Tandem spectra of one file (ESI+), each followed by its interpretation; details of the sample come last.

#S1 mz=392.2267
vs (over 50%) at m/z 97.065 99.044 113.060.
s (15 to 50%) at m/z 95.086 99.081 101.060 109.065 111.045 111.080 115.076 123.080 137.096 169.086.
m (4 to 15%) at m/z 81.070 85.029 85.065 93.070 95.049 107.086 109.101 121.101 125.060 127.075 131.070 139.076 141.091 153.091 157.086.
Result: C18H34NO8+; most likely C18H30O8 as [M+NH4]+. No structure assigned. Estimated probability 0.95. Retention time: 7.3 min.
Chance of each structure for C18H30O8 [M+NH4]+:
- CC(OCC1CO1)C(OCC1CO1)C(OCC1CO1)C(C)OCC1CO1 7%
- C(OCC(COCC1CO1)C(COCC1CO1)COCC1CO1)C1CO1 4%
- something else 89%
Annotated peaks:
- 169.086 C9H13O3+
- 157.086 C8H13O3+
- 153.091 C9H13O2+
- 141.091 C8H13O2+
- 139.076 C8H11O2+
- 137.096 C9H13O+
- 131.070 C6H11O3+
- 127.075 C7H11O2+
- 125.060 C7H9O2+
- 121.101 C9H13+
- 115.076 C6H11O2+
- 113.060 C6H9O2+
- 111.080 C7H11O+
- 111.045 C6H7O2+
- 109.101 C8H13+
- 109.065 C7H9O+
- 107.086 C8H11+
- 101.060 C5H9O2+
- 99.081 C6H11O+
- 99.044 C5H7O2+
- 97.065 C6H9O+
- 95.086 C7H11+
- 95.049 C6H7O+
- 93.070 C7H9+
- 85.065 C5H9O+
- 85.029 C4H5O2+
- 81.070 C6H9+

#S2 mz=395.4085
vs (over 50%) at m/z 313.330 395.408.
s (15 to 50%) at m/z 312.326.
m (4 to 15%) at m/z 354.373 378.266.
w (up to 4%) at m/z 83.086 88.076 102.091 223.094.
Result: No annotation. Retention time: 6.9 min.

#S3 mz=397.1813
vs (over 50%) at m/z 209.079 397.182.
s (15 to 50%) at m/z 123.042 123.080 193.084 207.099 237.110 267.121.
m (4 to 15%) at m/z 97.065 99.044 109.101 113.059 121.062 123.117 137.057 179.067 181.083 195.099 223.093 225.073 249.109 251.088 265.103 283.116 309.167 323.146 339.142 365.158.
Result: C18H30NaO8+; most likely C18H30O8 as [M+Na]+. No structure assigned. Estimated probability 0.90. Retention time: 7.3 min.
Annotated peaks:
- 397.182 C18H30NaO8+ precursor
- 365.158 C17H26NaO7+ loss of CH4O
- 323.146 C15H24NaO6+ loss of C3H6O2
- 309.167 C15H26NaO5+ loss of C3H4O3
- 283.116 C12H20NaO6+
- 267.121 C12H20NaO5+
- 265.103 C12H18NaO5+
- 251.088 C11H16NaO5+
- 249.109 C12H18NaO4+
- 237.110 C11H18NaO4+
- 225.073 C9H14NaO5+
- 223.093 C10H16NaO4+
- 209.079 C9H14NaO4+
- 207.099 C10H16NaO3+
- 195.099 C9H16NaO3+
- 193.084 C9H14NaO3+
- 181.083 C8H14NaO3+
- 179.067 C8H12NaO3+
- 137.057 C6H10NaO2+
- 123.117 C9H15+
- 123.042 C5H8NaO2+
- 121.062 C6H10NaO+
- 113.059 C6H9O2+
- 109.101 C8H13+
- 99.044 C5H7O2+
- 97.065 C6H9O+

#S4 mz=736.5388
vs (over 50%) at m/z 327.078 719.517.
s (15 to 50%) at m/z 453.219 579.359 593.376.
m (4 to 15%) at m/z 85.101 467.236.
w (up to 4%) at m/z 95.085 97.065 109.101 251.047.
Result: Unassigned. Retention time: 6.8 min.

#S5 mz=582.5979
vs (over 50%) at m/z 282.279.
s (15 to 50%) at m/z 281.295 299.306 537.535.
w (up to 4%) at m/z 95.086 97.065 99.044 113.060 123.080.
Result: Unknown. Retention time: 7.2 min.

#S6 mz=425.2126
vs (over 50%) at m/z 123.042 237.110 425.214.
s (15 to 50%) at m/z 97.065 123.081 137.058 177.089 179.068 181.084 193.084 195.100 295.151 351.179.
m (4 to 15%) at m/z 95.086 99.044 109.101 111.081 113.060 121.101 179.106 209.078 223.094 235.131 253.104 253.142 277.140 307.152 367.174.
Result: C20H34NaO8+; most likely C20H34O8 as [M+Na]+. No structure assigned. Estimated probability 0.90. Retention time: 7.0 min.
Annotated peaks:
- 425.214 C20H34NaO8+ precursor
- 307.152 C15H24NaO5+
- 295.151 C14H24NaO5+
- 277.140 C14H22NaO4+
- 253.104 C11H18NaO5+
- 237.110 C11H18NaO4+
- 235.131 C12H20NaO3+
- 223.094 C10H16NaO4+
- 209.078 C9H14NaO4+
- 195.100 C9H16NaO3+
- 193.084 C9H14NaO3+
- 181.084 C8H14NaO3+
- 179.106 C11H15O2+
- 179.068 C8H12NaO3+
- 177.089 C9H14NaO2+
- 137.058 C6H10NaO2+
- 123.042 C5H8NaO2+
- 121.101 C9H13+
- 113.060 C6H9O2+
- 111.081 C7H11O+
- 109.101 C8H13+
- 99.044 C5H7O2+
- 97.065 C6H9O+
- 95.086 C7H11+

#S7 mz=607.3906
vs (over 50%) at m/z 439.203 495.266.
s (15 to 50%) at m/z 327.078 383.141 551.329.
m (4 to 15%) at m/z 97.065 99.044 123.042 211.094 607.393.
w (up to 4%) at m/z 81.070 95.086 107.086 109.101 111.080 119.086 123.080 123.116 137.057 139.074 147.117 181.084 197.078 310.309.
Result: C38H56O4P+; most likely C38H55O4P as [M+H]+. No structure assigned. Likely class: Organic phosphoric acids and derivatives. Estimated probability 0.94. Retention time: 6.8 min.
Chance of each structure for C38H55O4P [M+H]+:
- CC(C)(C)c1ccc(OP(=O)(Oc2ccc(C(C)(C)C)cc2C(C)(C)C)Oc2ccc(C(C)(C)C)cc2C(C)(C)C)cc1 (in silico) 15%
- (2-tert-butylphenyl) bis(2,4-ditert-butylphenyl) phosphate, CC(C)(C)c1ccc(OP(=O)(Oc2ccccc2C(C)(C)C)Oc2ccc(C(C)(C)C)cc2C(C)(C)C)c(C(C)(C)C)c1 14%
- something else 71%
Annotated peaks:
- 607.393 C38H56O4P+ precursor
- 551.329 C34H48O4P+ loss of C4H8
- 495.266 C30H40O4P+
- 439.203 C26H32O4P+
- 383.141 C22H24O4P+
- 327.078 C18H16O4P+
- 97.065 C6H9O+

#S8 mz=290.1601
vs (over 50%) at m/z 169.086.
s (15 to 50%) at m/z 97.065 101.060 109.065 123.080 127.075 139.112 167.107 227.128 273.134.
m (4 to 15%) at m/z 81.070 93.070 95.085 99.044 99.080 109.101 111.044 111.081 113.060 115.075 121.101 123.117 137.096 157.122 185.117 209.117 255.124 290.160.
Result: Ion formula C13H24NO6+; adduct and structure open. Estimated probability 0.99. Retention time: 6.9 min.
Annotated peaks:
- 290.160 C13H24NO6+ precursor
- 273.134 C13H21O6+ loss of NH3
- 255.124 C13H19O5+ loss of H2O + NH3
- 227.128 C12H19O4+ loss of CH5NO2
- 209.117 C12H17O3+ loss of CH7NO3
- 185.117 C10H17O3+
- 169.086 C9H13O3+
- 167.107 C10H15O2+
- 157.122 C9H17O2+
- 139.112 C9H15O+
- 137.096 C9H13O+
- 127.075 C7H11O2+
- 123.117 C9H15+
- 121.101 C9H13+
- 115.075 C6H11O2+
- 113.060 C6H9O2+
- 111.081 C7H11O+
- 111.044 C6H7O2+
- 109.101 C8H13+
- 109.065 C7H9O+
- 101.060 C5H9O2+
- 99.080 C6H11O+
- 99.044 C5H7O2+
- 97.065 C6H9O+
- 95.085 C7H11+
- 93.070 C7H9+
- 81.070 C6H9+

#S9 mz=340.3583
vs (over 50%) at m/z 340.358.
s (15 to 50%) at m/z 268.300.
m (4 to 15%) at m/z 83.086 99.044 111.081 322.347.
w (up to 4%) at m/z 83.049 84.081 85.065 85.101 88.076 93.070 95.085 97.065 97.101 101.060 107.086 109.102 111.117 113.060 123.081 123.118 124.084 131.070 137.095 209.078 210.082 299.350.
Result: Ion formula C22H46NO+; adduct and structure open. Estimated probability 0.95. Retention time: 7.0 min.
Annotated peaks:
- 340.358 C22H46NO+ precursor
- 322.347 C22H44N+ loss of H2O
- 268.300 C18H38N+ loss of C4H8O
- 123.118 C9H15+
- 111.117 C8H15+
- 111.081 C7H11O+
- 109.102 C8H13+
- 107.086 C8H11+
- 97.101 C7H13+
- 97.065 C6H9O+
- 95.085 C7H11+
- 93.070 C7H9+
- 88.076 C4H10NO+
- 85.101 C6H13+
- 85.065 C5H9O+
- 84.081 C5H10N+
- 83.086 C6H11+
- 83.049 C5H7O+

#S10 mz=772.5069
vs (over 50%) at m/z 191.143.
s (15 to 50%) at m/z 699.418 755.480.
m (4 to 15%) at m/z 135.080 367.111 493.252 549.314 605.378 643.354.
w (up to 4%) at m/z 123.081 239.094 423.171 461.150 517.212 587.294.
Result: Unassigned. Retention time: 7.1 min.

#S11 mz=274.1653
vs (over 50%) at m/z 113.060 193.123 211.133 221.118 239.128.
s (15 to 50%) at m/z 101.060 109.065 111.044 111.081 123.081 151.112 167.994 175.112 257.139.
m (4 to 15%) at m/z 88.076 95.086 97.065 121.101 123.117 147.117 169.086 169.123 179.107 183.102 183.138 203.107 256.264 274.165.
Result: Ion formula C13H24NO5+; adduct and structure open. Estimated probability 1.00. Retention time: 7.0 min.
Annotated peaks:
- 274.165 C13H24NO5+ precursor
- 257.139 C13H21O5+ loss of NH3
- 239.128 C13H19O4+ loss of H2O + NH3
- 221.118 C13H17O3+ loss of 2 H2O + NH3
- 211.133 C12H19O3+ loss of CH5NO2
- 203.107 C13H15O2+ loss of H9NO3
- 193.123 C12H17O2+ loss of CH7NO3
- 183.138 C11H19O2+ loss of C2H5NO3
- 183.102 C10H15O3+ loss of C3H9NO2
- 179.107 C11H15O2+ loss of C2H9NO3
- 175.112 C12H15O+ loss of CH9NO4
- 169.123 C10H17O2+
- 169.086 C9H13O3+
- 151.112 C10H15O+
- 147.117 C11H15+
- 123.117 C9H15+
- 121.101 C9H13+
- 113.060 C6H9O2+
- 111.081 C7H11O+
- 111.044 C6H7O2+
- 109.065 C7H9O+
- 101.060 C5H9O2+
- 97.065 C6H9O+
- 95.086 C7H11+

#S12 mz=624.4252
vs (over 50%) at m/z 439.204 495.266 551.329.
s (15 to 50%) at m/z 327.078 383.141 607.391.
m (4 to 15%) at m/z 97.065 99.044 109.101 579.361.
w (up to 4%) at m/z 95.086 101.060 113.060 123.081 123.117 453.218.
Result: No annotation. Retention time: 6.8 min.

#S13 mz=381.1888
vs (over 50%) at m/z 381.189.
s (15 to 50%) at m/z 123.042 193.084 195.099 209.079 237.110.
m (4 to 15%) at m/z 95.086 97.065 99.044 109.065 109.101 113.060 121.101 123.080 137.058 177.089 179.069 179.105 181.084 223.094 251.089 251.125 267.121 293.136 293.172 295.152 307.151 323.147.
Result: C18H30NaO7+; most likely C18H30O7 as [M+Na]+. No structure assigned. Estimated probability 0.93. Retention time: 7.5 min.
Annotated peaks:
- 381.189 C18H30NaO7+ precursor
- 323.147 C15H24NaO6+ loss of C3H6O
- 307.151 C15H24NaO5+ loss of C3H6O2
- 295.152 C14H24NaO5+ loss of C4H6O2
- 293.172 C15H26NaO4+ loss of C3H4O3
- 293.136 C14H22NaO5+ loss of C4H8O2
- 267.121 C12H20NaO5+
- 251.125 C12H20NaO4+
- 251.089 C11H16NaO5+
- 237.110 C11H18NaO4+
- 223.094 C10H16NaO4+
- 209.079 C9H14NaO4+
- 195.099 C9H16NaO3+
- 193.084 C9H14NaO3+
- 181.084 C8H14NaO3+
- 179.105 C9H16NaO2+
- 179.069 C8H12NaO3+
- 177.089 C9H14NaO2+
- 137.058 C6H10NaO2+
- 123.042 C5H8NaO2+
- 121.101 C9H13+
- 113.060 C6H9O2+
- 109.101 C8H13+
- 109.065 C7H9O+
- 99.044 C5H7O2+
- 97.065 C6H9O+
- 95.086 C7H11+

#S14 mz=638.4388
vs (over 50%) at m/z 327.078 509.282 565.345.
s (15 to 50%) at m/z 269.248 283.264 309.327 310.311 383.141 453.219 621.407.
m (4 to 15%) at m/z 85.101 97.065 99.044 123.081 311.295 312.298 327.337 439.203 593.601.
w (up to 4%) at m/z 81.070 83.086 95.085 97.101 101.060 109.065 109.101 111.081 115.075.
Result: Unknown. Retention time: 7.3 min.

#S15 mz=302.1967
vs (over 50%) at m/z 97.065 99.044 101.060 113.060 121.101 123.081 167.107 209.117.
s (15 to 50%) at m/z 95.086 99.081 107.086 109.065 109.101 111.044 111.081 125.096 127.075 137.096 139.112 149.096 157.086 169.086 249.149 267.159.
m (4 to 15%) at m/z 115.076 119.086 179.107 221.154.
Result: Ion formula C15H28NO5+; adduct and structure open. Estimated probability 1.00. Retention time: 7.0 min.
Annotated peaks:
- 267.159 C15H23O4+ loss of H2O + NH3
- 249.149 C15H21O3+ loss of 2 H2O + NH3
- 221.154 C14H21O2+ loss of CH7NO3
- 209.117 C12H17O3+ loss of C3H11NO2
- 169.086 C9H13O3+
- 167.107 C10H15O2+
- 157.086 C8H13O3+
- 149.096 C10H13O+
- 139.112 C9H15O+
- 137.096 C9H13O+
- 127.075 C7H11O2+
- 125.096 C8H13O+
- 121.101 C9H13+
- 119.086 C9H11+
- 115.076 C6H11O2+
- 113.060 C6H9O2+
- 111.081 C7H11O+
- 111.044 C6H7O2+
- 109.101 C8H13+
- 109.065 C7H9O+
- 107.086 C8H11+
- 101.060 C5H9O2+
- 99.081 C6H11O+
- 99.044 C5H7O2+
- 97.065 C6H9O+
- 95.086 C7H11+

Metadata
Sample origin: Marinobacter
Acquired on: Q Exactive
Preparation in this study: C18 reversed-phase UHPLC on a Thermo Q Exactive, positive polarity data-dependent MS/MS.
This injection: treatment: iron 3 mM
Dataset: Bacterial inhibitory zone exp 20190118
Keywords: bacteria
Repository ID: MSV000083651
